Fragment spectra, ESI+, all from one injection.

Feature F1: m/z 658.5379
313.273:100[C19H37O3+] 658.538:44[precursor] 385.273:21[C25H37O3+] 641.512:19[C41H69O5+ (NH3 lost)] 623.502:15[C41H67O4+ (H2O + NH3 lost)] 311.237:12[C22H31O+] 293.226:7[C22H29+] 227.179:3 257.247:2
Result: Lipid: DG 16:0_22:6 (C41H68O5, [M+NH4]+). It comes off at 438 s.

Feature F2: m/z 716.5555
716.557:100[precursor] 339.290:40[C21H39O3+] 378.276:17 575.542:14[C38H71O3+] 325.274:9[C20H37O3+] 392.293:4 575.512:3 462.297:3[C23H45NO6P+] 293.285:2[C20H37O+] 601.522:2[C39H69O4+] 311.259:2[C19H35O3+] 406.311:2[C21H45NO4P+] 353.315:1 280.299:1
Result: C40H79NO7P+; most likely C40H78NO7P as [M+H]+. No structure assigned. Confidence 0.98. It comes off at 438 s.

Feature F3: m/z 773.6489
773.644:100[precursor] 184.074:34[C5H15NO4P+] 632.567:14 755.636:1[C44H88N2O5P+ (H2O lost)] 631.569:1 125.000:1
Result: SM 39:1;O2, C44H89N2O6P, [M+H]+; sphingomyelin by its class-specific fragments. It comes off at 439 s.

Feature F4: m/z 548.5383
548.537:100[precursor] 264.270:50[C18H34N+] 236.236:39[C16H30N+] 530.527:17[C36H68NO+ (H2O lost)] 282.279:8[C18H36NO+] 252.271:7 254.249:5[C16H32NO+] 224.238:3[C15H30N+] 284.293:3[C18H38NO+] 312.330:1
Result: Ion formula C36H70NO2+; adduct and structure open. Confidence 1.00. It comes off at 440 s.

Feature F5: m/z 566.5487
548.538:100[C36H70NO2+ (H2O lost)] 264.268:38[C18H34N+] 236.236:32[C16H30N+] 566.550:19[precursor] 530.528:10[C36H68NO+ (2 H2O lost)] 282.279:4[C18H36NO+] 254.248:4 252.267:4 518.525:3 224.235:3 283.228:2
Result: Cer 36:1;O2, C36H71NO3, [M+H]+; ceramide by its class-specific fragments. It comes off at 440 s.

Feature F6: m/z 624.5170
624.518:100[precursor] 353.268:69[C21H37O4+] 547.471:26[C35H63O4+ (C2H7NO2 lost)] 519.438:25[C33H59O4+] 327.253:18[C19H35O4+] 381.299:16[C23H41O4+] 379.284:14[C23H39O4+] 407.315:10[C25H43O4+] 463.377:9[C29H51O4+] 491.410:6[C31H55O4+] 435.348:5[C27H47O4+] 589.508:5 325.238:4[C19H33O4+] 607.494:4[C37H67O6+ (NH3 lost)]
Result: triacylglycerol; TG 34:2; C37H66O6; [M+NH4]+. It comes off at 441 s.

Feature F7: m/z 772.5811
184.073:100[C5H15NO4P+] 631.564:45[C41H75O4+] 504.344:4 125.000:2
Result: Ion formula C43H83NO8P+; adduct and structure open. Confidence 1.00. It comes off at 442 s.

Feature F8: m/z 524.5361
524.537:100[precursor] 268.299:44[C18H38N+] 506.531:32[C34H68NO+ (H2O lost)] 256.260:10 286.310:7[C18H40NO+] 507.516:4[C34H67O2+ (NH3 lost)] 507.476:2 507.489:2 97.100:1 85.101:1 57.075:1
Result: C34H70NO2+; most likely C34H69NO2 as [M+H]+. No structure assigned. Confidence 0.98. It comes off at 443 s.
Structure candidates for C34H69NO2 [M+H]+, most likely first: N-[(2S,3R)-3-hydroxyoctadecan-2-yl]hexadecanamide, CCCCCCCCCCCCCCCC(=O)NC(C)C(O)CCCCCCCCCCCCCCC, p=0.30 | not listed, p=0.70

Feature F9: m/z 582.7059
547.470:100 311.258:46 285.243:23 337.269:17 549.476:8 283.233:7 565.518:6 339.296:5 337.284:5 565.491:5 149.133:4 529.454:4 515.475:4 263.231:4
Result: No annotation. It comes off at 443 s.

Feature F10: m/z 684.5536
684.558:100[precursor] 339.289:90[C21H39O3+] 649.517:35[C43H69O4+ (H2O + NH3 lost)] 667.530:28[C43H71O5+ (NH3 lost)] 385.276:15[C25H37O3+] 311.236:11[C22H31O+] 667.463:11 293.227:7[C22H29+] 411.310:6[C24H43O5+] 523.469:5[C33H63O4+] 439.344:4 337.278:3 611.405:3 498.275:3
Result: Head-group and chain ions give diacylglycerol: DG 18:1_22:6, C43H70O5, [M+NH4]+. It comes off at 446 s.

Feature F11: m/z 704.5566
704.557:100[precursor] 313.275:43[C19H37O3+] 392.293:18[C20H43NO4P+] 563.535:12 341.304:9[C21H41O3+] 436.294:5 364.266:3[C25H34NO+] 294.313:3[C20H40N+] 563.509:3 519.365:2 71.092:2 563.585:2 279.264:2 485.394:2
Result: C39H79NO7P+; most likely C39H78NO7P as [M+H]+. No structure assigned. Confidence 0.95. It comes off at 449 s.

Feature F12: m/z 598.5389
563.503:100[C36H67O4+ (H2O + NH3 lost)] 598.540:30[precursor] 339.291:27[C21H39O3+] 299.258:25[C18H35O3+] 325.274:21[C20H37O3+] 313.274:20[C19H37O3+] 327.290:10[C20H39O3+] 311.259:9[C19H35O3+] 581.512:8[C36H69O5+ (NH3 lost)]
Result: diacylglycerol; DG 33:1; C36H68O5; [M+NH4]+. It comes off at 453 s.

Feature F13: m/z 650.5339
650.532:100[precursor] 355.284:24[C21H39O4+] 545.455:24[C35H61O4+] 377.268:19[C23H37O4+] 573.485:18[C37H65O4+ (C2H7NO2 lost)] 353.268:16[C21H37O4+] 379.284:13[C23H39O4+] 405.298:12[C25H41O4+] 633.505:11[C39H69O6+ (NH3 lost)] 407.314:10[C25H43O4+] 261.222:8[C18H29O+] 381.298:5[C23H41O4+] 517.425:4[C33H57O4+] 463.380:2[C29H51O4+]
Result: Lipid: TG 36:3 (C39H68O6, [M+NH4]+). It comes off at 453 s.

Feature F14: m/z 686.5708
686.568:100[precursor] 669.540:74[C43H73O5+ (NH3 lost)] 339.290:52[C21H39O3+] 651.531:38[C43H71O4+ (H2O + NH3 lost)] 387.289:35[C25H39O3+] 313.250:13[C22H33O+] 495.440:13[C31H59O4+] 337.274:11[C21H37O3+] 389.304:8[C25H41O3+] 295.240:5[C22H31+] 285.244:3[C17H33O3+] 215.180:3[C16H23+] 265.252:2 201.163:2
Result: Head-group and chain ions give diacylglycerol: DG 18:1_22:5, C43H72O5, [M+NH4]+. It comes off at 454 s.

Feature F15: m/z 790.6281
605.547:100[C39H73O4+] 184.072:53[C5H15NO4P+] 185.078:10 755.616:7 186.079:6 773.591:6 491.336:5 577.509:3 517.350:2 493.374:2
Result: Fragments are those of a phosphatidylcholine. Mass fits PC 36:0, C44H88NO8P, as [M+H]+. Only the total of carbons and double bonds is known. It comes off at 454 s.

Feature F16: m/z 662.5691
662.569:100[precursor] 645.543:88[C41H73O5+ (NH3 lost)] 627.533:87[C41H71O4+ (H2O + NH3 lost)] 365.305:62[C23H41O3+] 337.274:60[C21H37O3+] 314.278:13 339.291:12[C21H39O3+] 363.291:8[C23H39O3+] 313.275:8[C19H37O3+] 315.279:7 367.320:3 553.496:3 291.268:3 263.237:2
Result: DG 18:2_20:2, C41H72O5, [M+NH4]+; diacylglycerol by its class-specific fragments. It comes off at 459 s.

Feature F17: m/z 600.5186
327.254:100[C19H35O4+] 355.286:90[C21H39O4+] 600.520:74[precursor] 523.473:54[C33H63O4+ (C2H7NO2 lost)] 495.442:26[C31H59O4+] 383.317:16[C23H43O4+] 565.510:10 467.411:10[C29H55O4+] 411.348:8[C25H47O4+] 439.378:8[C27H51O4+] 211.207:7[C14H27O+] 239.238:3 425.363:2
Result: [M+NH4]+ of TG 32:0, C35H66O6 (rule-based lipid annotation). Sum composition; the individual chains are not resolved. It comes off at 461 s.

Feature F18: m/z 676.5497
676.550:100[precursor] 381.300:40[C23H41O4+] 571.471:30[C37H63O4+] 405.301:22[C25H41O4+] 659.523:13[C41H71O6+ (NH3 lost)] 379.285:11[C23H39O4+] 599.503:7[C39H67O4+ (C2H7NO2 lost)] 261.222:6[C18H29O+] 377.270:5[C23H37O4+] 407.316:5[C25H43O4+] 641.513:4[C41H69O5+ (H2O + NH3 lost)] 489.393:3[C31H53O4+] 317.248:1 135.118:1
Result: Level 3: TG 38:4 | C41H70O6 | [M+NH4]+. It comes off at 461 s.

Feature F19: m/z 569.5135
551.501:100[C35H67O4+ (H2O lost)] 313.275:88[C19H37O3+] 312.261:11 311.259:10[C19H35O3+] 569.518:9[precursor] 257.250:3 239.237:3
Result: Tentative composition C35H69O5+. It comes off at 463 s.

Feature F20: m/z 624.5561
589.518:100[C38H69O4+ (H2O + NH3 lost)] 327.290:35[C20H39O3+] 337.274:31[C21H37O3+] 624.555:27[precursor] 339.290:19[C21H39O3+] 325.274:16[C20H37O3+] 607.529:7[C38H71O5+ (NH3 lost)] 263.237:3
Result: Lipid: DG 35:2 (C38H70O5, [M+NH4]+). It comes off at 464 s.

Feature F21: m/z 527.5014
509.497:100[C33H65O3+ (H2O lost)] 285.242:90[C17H33O3+] 527.505:21[precursor] 85.102:6[C6H13+] 285.204:5 71.087:5 57.072:4
Result: Ion formula C33H67O4+; adduct and structure open. Confidence 0.98. It comes off at 466 s.

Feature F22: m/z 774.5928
633.574:100 757.600:19 501.356:10[C24H54O8P+] 739.596:6 184.074:5 477.356:4 440.346:4 475.332:4 517.417:3 599.501:3 500.386:3 577.539:3 339.290:3 468.382:3
Result: Level 3: PE 38:1 | C43H84NO8P | [M+H]+. It comes off at 467 s.

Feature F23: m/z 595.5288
577.518:100[C37H69O4+ (H2O lost)] 313.274:68[C19H37O3+] 339.290:61[C21H39O3+] 595.528:53[precursor] 577.572:11 265.264:8 264.270:6 239.238:3
Result: Tentative composition C37H71O5+. It comes off at 469 s.

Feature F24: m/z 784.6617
784.659:100[precursor] 309.279:32[C20H37O2+] 766.653:19[C46H88NO7+ (H2O lost)] 604.597:10[C40H78NO2+] 749.625:9[C46H85O7+ (H2O + NH3 lost)] 511.395:8 264.269:5[C18H34N+] 451.343:4 577.519:4[C37H69O4+] 219.174:4[C15H23O+] 483.374:3 549.489:3[C35H65O4+] 622.612:3[C40H80NO3+] 586.589:2[C40H76NO+]
Result: Lipid HexCer 40:1;O2 (C46H89NO8, [M+H]+); chains and positions are not fixed. Confidence 0.94. It comes off at 470 s.

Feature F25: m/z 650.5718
615.532:100[C40H71O4+ (H2O + NH3 lost)] 650.566:72[precursor] 353.305:38[C22H41O3+] 337.272:32[C21H37O3+] 633.544:22[C40H73O5+ (NH3 lost)] 339.290:10[C21H39O3+] 351.289:7[C22H39O3+] 383.311:5 263.234:4 467.406:3 377.268:3 545.456:3 363.284:2 279.265:2
Result: Level 3: DG 18:2_19:1 | C40H72O5 | [M+NH4]+. It comes off at 471 s.

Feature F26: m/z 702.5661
702.563:100[precursor] 407.315:25[C25H43O4+] 597.487:22[C39H65O4+] 405.298:15[C25H41O4+] 685.540:13[C43H73O6+ (NH3 lost)] 409.331:5[C25H45O4+] 261.225:2 667.532:2[C43H71O5+ (H2O + NH3 lost)] 569.454:2[C37H61O4+] 403.285:2[C25H39O4+] 381.300:2[C23H41O4+] 243.212:2[C18H27+] 355.288:1 263.235:1[C18H31O+]
Result: C43H76NO6+; most likely C43H72O6 as [M+NH4]+. No structure assigned. Confidence 0.97. It comes off at 472 s.

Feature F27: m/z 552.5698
552.570:100[precursor] 534.561:38[C36H72NO+ (H2O lost)] 268.299:35[C18H38N+] 240.269:9[C16H34N+] 284.295:9[C18H38NO+] 286.311:7[C18H40NO+] 264.270:6[C18H34N+] 535.543:4[C36H71O2+ (NH3 lost)] 95.085:2[C7H11+] 239.247:2 312.325:1 535.499:1 83.088:1 163.149:1
Result: C36H74NO2+; most likely C36H73NO2 as [M+H]+. No structure assigned. Confidence 0.95. It comes off at 474 s.
Structure candidates for C36H73NO2 [M+H]+, most likely first: N-[(2S,3R)-3-hydroxyoctadecan-2-yl]octadecanamide, CCCCCCCCCCCCCCCCCC(=O)NC(C)C(O)CCCCCCCCCCCCCCC, p=0.30 | N-(12-hydroxyoctadecyl)octadecanamide, CCCCCCCCCCCCCCCCCC(=O)NCCCCCCCCCCCC(O)CCCCCC, p=0.04 | not listed, p=0.66

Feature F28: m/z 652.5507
355.283:100[C21H39O4+] 379.283:100[C23H39O4+] 547.470:89[C35H63O4+] 381.299:75[C23H41O4+] 652.546:68[precursor] 575.502:62[C37H67O4+ (C2H7NO2 lost)] 407.315:60[C25H43O4+] 263.237:15[C18H31O+] 353.268:15[C21H37O4+] 519.438:10[C33H59O4+] 409.330:8[C25H45O4+] 435.346:8[C27H47O4+] 635.522:6[C39H71O6+ (NH3 lost)] 245.225:5[C18H29+]
Result: [M+NH4]+ of TG 36:2, C39H70O6 (rule-based lipid annotation). It comes off at 474 s.

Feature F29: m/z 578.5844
578.585:100[precursor] 266.285:47[C18H36N+] 560.576:46[C38H74NO+ (H2O lost)] 312.327:17[C20H42NO+] 284.295:7[C18H38NO+]
Result: Ion formula C38H76NO2+; adduct and structure open. Confidence 1.00. It comes off at 478 s.

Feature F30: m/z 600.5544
565.518:100[C36H69O4+ (H2O + NH3 lost)] 600.552:40[precursor] 327.290:36[C20H39O3+] 313.274:33[C19H37O3+] 583.532:5[C36H71O5+ (NH3 lost)] 341.307:4[C21H41O3+] 299.259:4[C18H35O3+]
Result: Level 3: DG 16:0_17:0 | C36H70O5 | [M+NH4]+. It comes off at 479 s.

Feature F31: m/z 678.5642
381.301:100[C23H41O4+] 407.316:91[C25H43O4+] 573.488:89[C37H65O4+] 678.565:83[precursor] 379.285:32[C23H39O4+] 601.520:20[C39H69O4+ (C2H7NO2 lost)] 661.540:19[C41H73O6+ (NH3 lost)] 491.410:14[C31H55O4+] 489.396:11[C31H53O4+] 263.238:8[C18H31O+] 545.456:6[C35H61O4+] 435.348:5[C27H47O4+] 643.530:4 237.222:3
Result: triacylglycerol; TG 38:3; C41H72O6; [M+NH4]+. It comes off at 479 s.

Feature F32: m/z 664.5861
629.548:100[C41H73O4+ (H2O + NH3 lost)] 367.321:42[C23H43O3+] 664.585:40[precursor] 337.274:37[C21H37O3+] 339.290:31[C21H39O3+] 365.305:28[C23H41O3+] 647.560:27[C41H75O5+ (NH3 lost)] 263.237:2
Result: Lipid: DG 38:3 (C41H74O5, [M+NH4]+). It comes off at 481 s.

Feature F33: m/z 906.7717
871.732:100[C55H99O7+ (H2O + NH3 lost)] 906.761:97 615.496:67 591.495:53[C37H67O5+] 575.503:32[C37H67O4+] 889.729:13 617.513:11[C39H69O5+] 589.479:10[C37H65O5+] 601.518:6[C39H69O4+] 573.486:6[C37H65O4+] 853.734:4 619.527:4[C39H71O5+] 587.464:3 279.234:3
Result: Tentative composition C55H104NO8+. It comes off at 483 s.

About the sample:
Species: Homo sapiens
Dose: 1 uM
Time: 7 days
Method: positive ion mode
Material: white adipose tissue
Project: Metabolomics Workbench ST000675 - GNPS - Effects of rosiglitazone treatment on lipid composition
